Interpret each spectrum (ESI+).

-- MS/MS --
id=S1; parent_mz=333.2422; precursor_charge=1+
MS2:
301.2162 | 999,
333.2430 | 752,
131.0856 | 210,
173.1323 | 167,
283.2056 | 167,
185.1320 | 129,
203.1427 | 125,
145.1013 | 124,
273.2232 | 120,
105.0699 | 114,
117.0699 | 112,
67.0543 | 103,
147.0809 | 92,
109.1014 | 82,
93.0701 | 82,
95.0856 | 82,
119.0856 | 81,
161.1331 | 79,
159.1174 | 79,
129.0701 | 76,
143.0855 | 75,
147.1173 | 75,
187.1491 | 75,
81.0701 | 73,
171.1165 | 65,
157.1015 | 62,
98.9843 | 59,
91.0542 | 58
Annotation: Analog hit: Prostaglandin A1 | CCCCCC(O)C=CC1C=CC(=O)C1CCCCCCC(=O)O | [M+H-H2O]+ | delta +14.0157 | +CH2. That gives C21H33O3+. Suggests one more CH2 (methylated form or homolog). The formula is firmer than the structure. RT = 12.4 min CE 32.
Peak assignments: 333.2430 precursor; 301.2162 C20H29O2+ (loss of CH4O); 283.2056 C20H27O+ (loss of CH6O2); 203.1427 C14H19O+ (loss of C7H14O2); 187.1491 C14H19+ (loss of C7H14O3); 185.1320 C14H17+ (loss of C7H16O3); 173.1323 C13H17+ (loss of C8H16O3); 171.1165 C13H15+ (loss of C8H18O3); 161.1331 C12H17+ (loss of C9H16O3); 159.1174 C12H15+ (loss of C9H18O3); 157.1015 C12H13+ (loss of C9H20O3); 147.1173 C11H15+ (loss of C10H18O3); 147.0809 C10H11O+ (loss of C11H22O2); 145.1013 C11H13+ (loss of C10H20O3); 143.0855 C11H11+ (loss of C10H22O3); 131.0856 C10H11+; 129.0701 C10H9+; 119.0856 C9H11+; 117.0699 C9H9+; 109.1014 C8H13+; 105.0699 C8H9+; 95.0856 C7H11+; 93.0701 C7H9+; 91.0542 C7H7+; 81.0701 C6H9+; 67.0543 C5H7+

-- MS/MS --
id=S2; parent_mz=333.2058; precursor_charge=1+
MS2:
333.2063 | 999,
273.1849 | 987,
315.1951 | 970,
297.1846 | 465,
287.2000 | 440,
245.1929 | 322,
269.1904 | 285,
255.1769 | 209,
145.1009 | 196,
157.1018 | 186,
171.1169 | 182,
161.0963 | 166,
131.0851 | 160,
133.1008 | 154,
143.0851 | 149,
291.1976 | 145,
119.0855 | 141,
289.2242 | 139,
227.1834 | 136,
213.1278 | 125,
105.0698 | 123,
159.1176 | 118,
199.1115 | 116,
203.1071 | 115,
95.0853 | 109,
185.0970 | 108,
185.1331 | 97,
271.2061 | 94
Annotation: Ion formula C20H29O4+; adduct and structure open. Confidence 0.99. RT = 12.3 min CE 32.
Peak assignments: 333.2063 precursor; 315.1951 C20H27O3+ (loss of H2O); 297.1846 C20H25O2+ (loss of 2 H2O); 287.2000 C19H27O2+ (loss of CH2O2); 273.1849 C18H25O2+ (loss of C2H4O2); 271.2061 C19H27O+ (loss of CH2O3); 269.1904 C19H25O+ (loss of CH2O2 + H2O); 213.1278 C15H17O+ (loss of C5H12O3); 203.1071 C13H15O2+ (loss of C7H14O2); 199.1115 C14H15O+ (loss of C6H14O3); 185.1331 C14H17+ (loss of C6H12O4); 185.0970 C13H13O+ (loss of C7H16O3); 171.1169 C13H15+ (loss of C7H14O4); 161.0963 C11H13O+ (loss of C9H16O3); 159.1176 C12H15+ (loss of C8H14O4); 157.1018 C12H13+ (loss of C8H16O4); 145.1009 C11H13+ (loss of C9H16O4); 143.0851 C11H11+ (loss of C9H18O4); 133.1008 C10H13+; 131.0851 C10H11+; 119.0855 C9H11+; 105.0698 C8H9+; 95.0853 C7H11+

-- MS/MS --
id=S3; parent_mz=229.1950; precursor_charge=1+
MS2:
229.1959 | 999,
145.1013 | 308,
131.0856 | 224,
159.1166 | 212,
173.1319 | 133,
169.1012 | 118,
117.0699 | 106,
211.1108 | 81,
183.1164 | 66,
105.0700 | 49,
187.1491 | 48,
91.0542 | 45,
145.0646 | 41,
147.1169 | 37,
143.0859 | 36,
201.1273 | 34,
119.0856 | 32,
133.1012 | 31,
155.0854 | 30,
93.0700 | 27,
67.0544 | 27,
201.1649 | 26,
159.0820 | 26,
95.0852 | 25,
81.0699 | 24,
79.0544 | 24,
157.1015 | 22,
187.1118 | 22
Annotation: Ion formula C17H25+; adduct and structure open. Confidence 1.00. RT = 12.2 min CE 32.
Peak assignments: 229.1959 precursor; 187.1491 C14H19+ (loss of C3H6); 173.1319 C13H17+ (loss of C4H8); 159.1166 C12H15+ (loss of C5H10); 157.1015 C12H13+ (loss of C5H12); 147.1169 C11H15+ (loss of C6H10); 145.1013 C11H13+ (loss of C6H12); 143.0859 C11H11+ (loss of C6H14); 133.1012 C10H13+ (loss of C7H12); 131.0856 C10H11+ (loss of C7H14); 119.0856 C9H11+ (loss of C8H14); 117.0699 C9H9+ (loss of C8H16); 105.0700 C8H9+ (loss of C9H16); 95.0852 C7H11+ (loss of C10H14); 93.0700 C7H9+ (loss of C10H16); 91.0542 C7H7+ (loss of C10H18); 81.0699 C6H9+ (loss of C11H16); 79.0544 C6H7+ (loss of C11H18); 67.0544 C5H7+ (loss of C12H18)

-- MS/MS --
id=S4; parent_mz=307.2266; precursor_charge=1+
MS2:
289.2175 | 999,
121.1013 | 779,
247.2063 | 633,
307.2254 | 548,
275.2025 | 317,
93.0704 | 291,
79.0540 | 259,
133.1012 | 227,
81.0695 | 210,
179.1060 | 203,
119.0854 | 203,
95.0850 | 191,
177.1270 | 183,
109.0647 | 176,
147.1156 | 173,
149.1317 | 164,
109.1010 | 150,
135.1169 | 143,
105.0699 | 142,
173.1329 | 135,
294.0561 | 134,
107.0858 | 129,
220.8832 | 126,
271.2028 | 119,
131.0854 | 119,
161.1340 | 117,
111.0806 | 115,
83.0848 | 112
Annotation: Ion formula C19H31O3+; adduct and structure open. Confidence 1.00. RT = 12.4 min CE 32.
Possible structures for C19H30O3 [M+H]+ (probability): Oxandrolone, CC12COC(=O)CC1CCC1C2CCC2(C)C1CCC2(C)O (0.15); none of these (0.85)
Peak assignments: 307.2254 precursor; 289.2175 C19H29O2+ (loss of H2O); 247.2063 C17H27O+ (loss of C2H4O2); 179.1060 C11H15O2+ (loss of C8H16O); 177.1270 C12H17O+ (loss of C7H14O2); 173.1329 C13H17+ (loss of C6H14O3); 149.1317 C11H17+ (loss of C8H14O3); 135.1169 C10H15+ (loss of C9H16O3); 133.1012 C10H13+ (loss of C9H18O3); 131.0854 C10H11+ (loss of C9H20O3); 121.1013 C9H13+ (loss of C10H18O3); 119.0854 C9H11+ (loss of C10H20O3); 111.0806 C7H11O+ (loss of C12H20O2); 109.1010 C8H13+ (loss of C11H18O3); 109.0647 C7H9O+ (loss of C12H22O2); 107.0858 C8H11+; 105.0699 C8H9+; 95.0850 C7H11+; 93.0704 C7H9+; 83.0848 C6H11+; 81.0695 C6H9+; 79.0540 C6H7+

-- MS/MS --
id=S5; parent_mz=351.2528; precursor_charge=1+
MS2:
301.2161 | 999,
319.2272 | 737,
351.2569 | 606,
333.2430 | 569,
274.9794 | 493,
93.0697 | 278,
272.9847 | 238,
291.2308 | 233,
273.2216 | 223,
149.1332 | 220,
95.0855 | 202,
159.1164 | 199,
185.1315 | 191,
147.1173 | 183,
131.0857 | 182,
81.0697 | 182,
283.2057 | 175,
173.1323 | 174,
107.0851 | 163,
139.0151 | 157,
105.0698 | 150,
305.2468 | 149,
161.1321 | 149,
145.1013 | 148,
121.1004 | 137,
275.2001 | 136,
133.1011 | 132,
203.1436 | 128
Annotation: Ion formula C21H35O4+; adduct and structure open. Confidence 1.00. RT = 12.4 min CE 32.
Peak assignments: 351.2569 precursor; 333.2430 C21H33O3+ (loss of H2O); 319.2272 C20H31O3+ (loss of CH4O); 305.2468 C20H33O2+ (loss of CH2O2); 301.2161 C20H29O2+ (loss of CH6O2); 283.2057 C20H27O+ (loss of CH8O3); 275.2001 C18H27O2+ (loss of C3H8O2); 273.2216 C19H29O+ (loss of C2H6O3); 203.1436 C14H19O+ (loss of C7H16O3); 173.1323 C13H17+ (loss of C8H18O4); 161.1321 C12H17+ (loss of C9H18O4); 159.1164 C12H15+ (loss of C9H20O4); 149.1332 C11H17+; 147.1173 C11H15+; 145.1013 C11H13+; 133.1011 C10H13+; 131.0857 C10H11+; 121.1004 C9H13+; 107.0851 C8H11+; 105.0698 C8H9+; 95.0855 C7H11+; 93.0697 C7H9+; 81.0697 C6H9+

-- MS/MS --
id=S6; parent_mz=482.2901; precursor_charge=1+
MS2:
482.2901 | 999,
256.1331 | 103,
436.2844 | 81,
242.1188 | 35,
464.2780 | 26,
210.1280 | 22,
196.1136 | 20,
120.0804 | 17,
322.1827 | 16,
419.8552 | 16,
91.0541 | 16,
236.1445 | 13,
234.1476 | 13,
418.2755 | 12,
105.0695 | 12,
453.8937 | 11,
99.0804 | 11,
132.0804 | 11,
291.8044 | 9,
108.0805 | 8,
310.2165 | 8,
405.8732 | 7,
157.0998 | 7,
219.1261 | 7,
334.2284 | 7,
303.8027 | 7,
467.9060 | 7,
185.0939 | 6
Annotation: Ion formula C29H40NO5+; adduct and structure open. Confidence 0.98. RT = 12.3 min CE 32.
Peak assignments: 482.2901 precursor; 436.2844 C28H38NO3+ (loss of CH2O2); 418.2755 C28H36NO2+ (loss of CH2O2 + H2O); 310.2165 C21H28NO+ (loss of C8H12O4); 256.1331 C16H18NO2+; 236.1445 C17H18N+; 210.1280 C15H16N+; 132.0804 C9H10N+; 120.0804 C8H10N+; 108.0805 C7H10N+; 105.0695 C8H9+; 99.0804 C6H11O+; 91.0541 C7H7+

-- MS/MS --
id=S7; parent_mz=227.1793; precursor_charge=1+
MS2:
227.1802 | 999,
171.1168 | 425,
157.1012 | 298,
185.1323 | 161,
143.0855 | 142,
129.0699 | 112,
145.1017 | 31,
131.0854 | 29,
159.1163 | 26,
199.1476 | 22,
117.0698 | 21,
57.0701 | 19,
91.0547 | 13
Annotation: Ion formula C17H23+; adduct and structure open. Confidence 1.00. RT = 12.2 min CE 32.
Peak assignments: 227.1802 precursor; 199.1476 C15H19+ (loss of C2H4); 185.1323 C14H17+ (loss of C3H6); 171.1168 C13H15+ (loss of C4H8); 159.1163 C12H15+ (loss of C5H8); 157.1012 C12H13+ (loss of C5H10); 145.1017 C11H13+ (loss of C6H10); 143.0855 C11H11+ (loss of C6H12); 131.0854 C10H11+ (loss of C7H12); 129.0699 C10H9+ (loss of C7H14); 117.0698 C9H9+ (loss of C8H14); 57.0701 C4H9+ (loss of C13H14)

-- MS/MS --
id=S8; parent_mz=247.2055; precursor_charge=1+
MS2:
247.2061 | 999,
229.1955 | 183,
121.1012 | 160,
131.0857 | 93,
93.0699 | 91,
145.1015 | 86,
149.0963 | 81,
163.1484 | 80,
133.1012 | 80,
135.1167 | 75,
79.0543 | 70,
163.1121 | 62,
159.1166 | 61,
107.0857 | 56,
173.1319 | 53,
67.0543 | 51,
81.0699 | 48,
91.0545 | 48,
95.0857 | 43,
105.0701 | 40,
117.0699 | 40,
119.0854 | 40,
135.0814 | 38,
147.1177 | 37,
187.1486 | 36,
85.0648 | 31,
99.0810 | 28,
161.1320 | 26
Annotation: Ion formula C17H27O+; adduct and structure open. Confidence 1.00. RT = 12.2 min CE 32.
Peak assignments: 247.2061 precursor; 229.1955 C17H25+ (loss of H2O); 187.1486 C14H19+ (loss of C3H8O); 173.1319 C13H17+ (loss of C4H10O); 163.1484 C12H19+ (loss of C5H8O); 163.1121 C11H15O+ (loss of C6H12); 161.1320 C12H17+ (loss of C5H10O); 159.1166 C12H15+ (loss of C5H12O); 149.0963 C10H13O+ (loss of C7H14); 147.1177 C11H15+ (loss of C6H12O); 145.1015 C11H13+ (loss of C6H14O); 135.1167 C10H15+ (loss of C7H12O); 135.0814 C9H11O+ (loss of C8H16); 133.1012 C10H13+ (loss of C7H14O); 131.0857 C10H11+ (loss of C7H16O); 121.1012 C9H13+ (loss of C8H14O); 119.0854 C9H11+ (loss of C8H16O); 117.0699 C9H9+ (loss of C8H18O); 107.0857 C8H11+ (loss of C9H16O); 105.0701 C8H9+ (loss of C9H18O); 99.0810 C6H11O+ (loss of C11H16); 95.0857 C7H11+ (loss of C10H16O); 93.0699 C7H9+ (loss of C10H18O); 91.0545 C7H7+ (loss of C10H20O); 85.0648 C5H9O+ (loss of C12H18); 81.0699 C6H9+ (loss of C11H18O); 79.0543 C6H7+ (loss of C11H20O); 67.0543 C5H7+ (loss of C12H20O)

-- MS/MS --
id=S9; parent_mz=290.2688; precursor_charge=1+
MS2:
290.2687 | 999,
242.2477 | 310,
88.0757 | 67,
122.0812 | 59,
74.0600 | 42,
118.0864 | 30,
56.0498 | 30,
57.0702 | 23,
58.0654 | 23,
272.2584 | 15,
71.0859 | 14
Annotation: Ion formula C16H36NO3+; adduct and structure open. Class: Organonitrogen compounds. Confidence 0.99. RT = 12.3 min CE 32.
Peak assignments: 290.2687 precursor; 272.2584 C16H34NO2+ (loss of H2O); 242.2477 C15H32NO+ (loss of CH4O2); 122.0812 C4H12NO3+ (loss of C12H24); 118.0864 C5H12NO2+ (loss of C11H24O); 88.0757 C4H10NO+; 74.0600 C3H8NO+; 71.0859 C5H11+; 58.0654 C3H8N+; 57.0702 C4H9+; 56.0498 C3H6N+

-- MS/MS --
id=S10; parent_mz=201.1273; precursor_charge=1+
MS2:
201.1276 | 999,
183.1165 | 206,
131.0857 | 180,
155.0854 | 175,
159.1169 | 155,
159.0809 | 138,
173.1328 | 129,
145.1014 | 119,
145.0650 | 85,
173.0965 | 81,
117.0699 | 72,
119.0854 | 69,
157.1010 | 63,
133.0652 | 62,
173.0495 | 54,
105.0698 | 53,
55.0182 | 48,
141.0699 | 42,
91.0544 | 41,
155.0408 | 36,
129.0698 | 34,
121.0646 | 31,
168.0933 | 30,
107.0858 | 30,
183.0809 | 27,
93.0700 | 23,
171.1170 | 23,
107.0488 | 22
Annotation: Ion formula C14H17O+; adduct and structure open. Confidence 0.99. RT = 12.2 min CE 32.
Peak assignments: 201.1276 precursor; 183.1165 C14H15+ (loss of H2O); 173.1328 C13H17+ (loss of CO); 173.0965 C12H13O+ (loss of C2H4); 171.1170 C13H15+ (loss of CH2O); 168.0933 C13H12+•; 159.1169 C12H15+ (loss of C2H2O); 159.0809 C11H11O+ (loss of C3H6); 157.1010 C12H13+ (loss of C2H4O); 155.0854 C12H11+ (loss of C2H6O); 145.1014 C11H13+ (loss of C3H4O); 145.0650 C10H9O+ (loss of C4H8); 141.0699 C11H9+ (loss of C3H8O); 133.0652 C9H9O+ (loss of C5H8); 131.0857 C10H11+ (loss of C4H6O); 129.0698 C10H9+ (loss of C4H8O); 121.0646 C8H9O+ (loss of C6H8); 119.0854 C9H11+ (loss of C5H6O); 117.0699 C9H9+ (loss of C5H8O); 107.0858 C8H11+ (loss of C6H6O); 107.0488 C7H7O+ (loss of C7H10); 105.0698 C8H9+ (loss of C6H8O); 93.0700 C7H9+ (loss of C7H8O); 91.0544 C7H7+ (loss of C7H10O); 55.0182 C3H3O+ (loss of C11H14)

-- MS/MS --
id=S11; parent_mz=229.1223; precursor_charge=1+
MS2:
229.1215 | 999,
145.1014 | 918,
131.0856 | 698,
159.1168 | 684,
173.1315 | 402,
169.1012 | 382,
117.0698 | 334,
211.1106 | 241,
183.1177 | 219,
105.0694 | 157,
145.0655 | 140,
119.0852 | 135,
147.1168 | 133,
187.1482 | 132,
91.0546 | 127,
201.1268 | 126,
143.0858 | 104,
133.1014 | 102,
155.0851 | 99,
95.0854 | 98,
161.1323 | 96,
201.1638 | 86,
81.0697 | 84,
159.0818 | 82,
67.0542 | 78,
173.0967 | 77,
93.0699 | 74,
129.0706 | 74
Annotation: Ion formula C15H17O2+; adduct and structure open. Confidence 1.00. RT = 12.2 min CE 32.
Peak assignments: 229.1215 precursor; 201.1268 C14H17O+ (loss of CO); 183.1177 C14H15+ (loss of CH2O2); 173.0967 C12H13O+ (loss of C3H4O); 169.1012 C13H13+ (loss of C2H4O2); 159.1168 C12H15+ (loss of C3H2O2); 155.0851 C12H11+ (loss of C3H6O2); 147.1168 C11H15+ (loss of C4H2O2); 145.1014 C11H13+ (loss of C4H4O2); 145.0655 C10H9O+ (loss of C5H8O); 143.0858 C11H11+ (loss of C4H6O2); 133.1014 C10H13+ (loss of C5H4O2); 131.0856 C10H11+ (loss of C5H6O2); 129.0706 C10H9+ (loss of C5H8O2); 119.0852 C9H11+ (loss of C6H6O2); 117.0698 C9H9+ (loss of C6H8O2); 105.0694 C8H9+ (loss of C7H8O2); 95.0854 C7H11+ (loss of C8H6O2); 93.0699 C7H9+ (loss of C8H8O2); 91.0546 C7H7+ (loss of C8H10O2); 81.0697 C6H9+ (loss of C9H8O2); 67.0542 C5H7+ (loss of C10H10O2)

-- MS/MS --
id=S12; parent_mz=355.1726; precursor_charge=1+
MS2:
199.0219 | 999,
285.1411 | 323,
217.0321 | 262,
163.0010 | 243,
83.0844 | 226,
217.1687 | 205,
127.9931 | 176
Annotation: C16H28NaO7+; most likely C16H28O7 as [M+Na]+. No structure assigned. Class: Organooxygen compounds. Confidence 0.94. RT = 12.2 min CE 32.
Possible structures for C16H28O7 [M+Na]+ (probability): CC1CCC(C(C)C)C(OC2OC(C(=O)O)C(O)C(O)C2O)C1 (0.42); none of these (0.58)
Peak assignments: 217.0321 C6H10NaO7+ (loss of C10H18); 199.0219 C6H8NaO6+ (loss of C10H20O)

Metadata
Organism or sample type: Homo sapiens
MS platform: Thermo Q Exactive HF-X Orbitrap
Sample metadata: birth outcome: Live birth; clinical group: normal semen quality; material: seminal plasma; chromatography: Reversed phase; Acquity UPLC HSS T3 C18 (100 x 2.1mm, 1.8um); seminal quality: NSQ
Data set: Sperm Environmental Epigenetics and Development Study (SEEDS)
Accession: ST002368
